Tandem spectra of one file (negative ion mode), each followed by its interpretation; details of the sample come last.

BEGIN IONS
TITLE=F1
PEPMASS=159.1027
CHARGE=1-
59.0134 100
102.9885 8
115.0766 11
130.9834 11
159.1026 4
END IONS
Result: Ion formula C8H15O3-; adduct and structure open.
Assigned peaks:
159.1026 precursor
115.0766 C6H11O2- (C2H4O lost)
59.0134 C2H3O2-

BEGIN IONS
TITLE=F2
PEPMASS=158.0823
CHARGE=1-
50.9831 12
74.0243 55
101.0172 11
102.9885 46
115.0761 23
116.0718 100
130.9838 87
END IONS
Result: Likely formula C7H13NO3 ([M-H]-, ion C7H12NO3-). Likely class: Carboxylic acids and derivatives.
Assigned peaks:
116.0718 C5H10NO2- (C2H2O lost)
115.0761 C6H11O2- (HNCO lost)
74.0243 C2H4NO2- (C5H8O lost)
Structure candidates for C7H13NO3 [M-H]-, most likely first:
0.16 Gly-C5:0, CCCCC(=O)NCC(=O)O
0.11 2-methylbutyrylglycine, CCC(C)C(=O)NCC(=O)O
0.07 Isovalerylglycine, CC(C)CC(=O)NCC(=O)O
0.66 other

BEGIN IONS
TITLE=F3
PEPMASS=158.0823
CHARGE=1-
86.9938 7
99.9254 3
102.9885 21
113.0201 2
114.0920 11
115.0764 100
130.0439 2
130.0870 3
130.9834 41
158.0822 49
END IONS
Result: Likely formula C7H13NO3 ([M-H]-, ion C7H12NO3-).
Assigned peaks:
158.0822 precursor
115.0764 C6H11O2- (HNCO lost)
114.0920 C6H12NO- (CO2 lost)

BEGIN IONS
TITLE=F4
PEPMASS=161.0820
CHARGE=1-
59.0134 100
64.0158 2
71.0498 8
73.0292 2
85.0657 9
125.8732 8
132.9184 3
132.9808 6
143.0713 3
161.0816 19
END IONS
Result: Ion formula C7H13O4-; adduct and structure open.
Assigned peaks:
161.0816 precursor
85.0657 C5H9O- (C2H4O3 lost)
71.0498 C4H7O- (C3H6O3 lost)
59.0134 C2H3O2-

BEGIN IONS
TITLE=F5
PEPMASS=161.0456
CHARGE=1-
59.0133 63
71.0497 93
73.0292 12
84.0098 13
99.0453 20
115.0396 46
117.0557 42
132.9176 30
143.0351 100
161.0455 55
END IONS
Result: Ion formula C6H9O5-; adduct and structure open.
Assigned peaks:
161.0455 precursor
143.0351 C6H7O4- (H2O lost)
117.0557 C5H9O3- (CO2 lost)
115.0396 C5H7O3- (CH2O2 lost)
99.0453 C5H7O2- (CH2O3 lost)
73.0292 C3H5O2- (C3H4O3 lost)
71.0497 C4H7O- (C2H2O4 lost)
59.0133 C2H3O2-

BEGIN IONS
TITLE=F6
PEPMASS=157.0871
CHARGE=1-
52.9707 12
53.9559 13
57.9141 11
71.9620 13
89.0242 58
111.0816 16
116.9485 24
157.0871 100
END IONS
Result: Ion formula C8H13O3-; adduct and structure open.
Assigned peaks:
157.0871 precursor
111.0816 C7H11O- (CH2O2 lost)
89.0242 C3H5O3- (C5H8 lost)

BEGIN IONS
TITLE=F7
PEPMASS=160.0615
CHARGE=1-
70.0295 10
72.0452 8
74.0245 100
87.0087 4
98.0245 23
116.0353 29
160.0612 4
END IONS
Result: C6H11NO4, [M-H]-, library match (level 2). SMILES CC(O)=NC(C(=O)O)C(C)O. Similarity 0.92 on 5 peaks.
Assigned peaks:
160.0612 precursor
116.0353 C4H6NO3- (C2H4O lost)
98.0245 C4H4NO2- (C2H6O2 lost)
74.0245 C2H4NO2- glycinate
72.0452 C3H6NO- (C3H4O3 lost)
70.0295 C3H4NO- (C3H6O3 lost)

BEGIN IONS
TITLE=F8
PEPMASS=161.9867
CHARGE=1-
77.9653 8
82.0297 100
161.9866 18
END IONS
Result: Likely formula C4H5NO4S ([M-H]-, ion C4H4NO4S-).
Assigned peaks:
161.9866 precursor
82.0297 C4H4NO- (SO3 lost)
Structure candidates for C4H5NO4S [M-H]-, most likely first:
0.22 Acesulfame, CC1=CC(=O)NS(=O)(=O)O1
0.78 other

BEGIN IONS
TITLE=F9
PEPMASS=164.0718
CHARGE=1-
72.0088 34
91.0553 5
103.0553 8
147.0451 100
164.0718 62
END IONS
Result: C9H11NO2, seen as [M-H]-; assigned to Phenylalanine, NC(Cc1ccccc1)C(=O)O.
Assigned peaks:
164.0718 precursor
147.0451 C9H7O2- (NH3 lost)
103.0553 C8H7- (CH3NO2 lost)
91.0553 C7H7- (*Cc1ccccc1)
72.0088 C2H2NO2- (C7H8 lost)
Structure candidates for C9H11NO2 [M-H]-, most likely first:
0.97 Phenylalanine, NC(Cc1ccccc1)C(=O)O
0.03 other

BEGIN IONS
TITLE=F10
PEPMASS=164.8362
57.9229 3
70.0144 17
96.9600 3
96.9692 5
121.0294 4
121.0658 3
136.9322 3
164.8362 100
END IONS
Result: No confident match or formula.

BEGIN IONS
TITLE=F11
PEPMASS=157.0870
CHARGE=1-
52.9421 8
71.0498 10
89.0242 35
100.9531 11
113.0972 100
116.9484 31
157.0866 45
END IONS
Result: Ion formula C8H13O3-; adduct and structure open.
Assigned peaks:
157.0866 precursor
113.0972 C7H13O- (CO2 lost)
89.0242 C3H5O3- (C5H8 lost)
71.0498 C4H7O- (C4H6O2 lost)

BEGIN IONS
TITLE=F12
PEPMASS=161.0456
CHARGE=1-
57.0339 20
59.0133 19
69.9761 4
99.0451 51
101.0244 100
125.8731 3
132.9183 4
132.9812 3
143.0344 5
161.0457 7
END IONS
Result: Ion formula C6H9O5-; adduct and structure open.
Assigned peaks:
161.0457 precursor
143.0344 C6H7O4- (H2O lost)
101.0244 C4H5O3- (C2H4O2 lost)
99.0451 C5H7O2- (CH2O3 lost)
59.0133 C2H3O2-
57.0339 C3H5O-
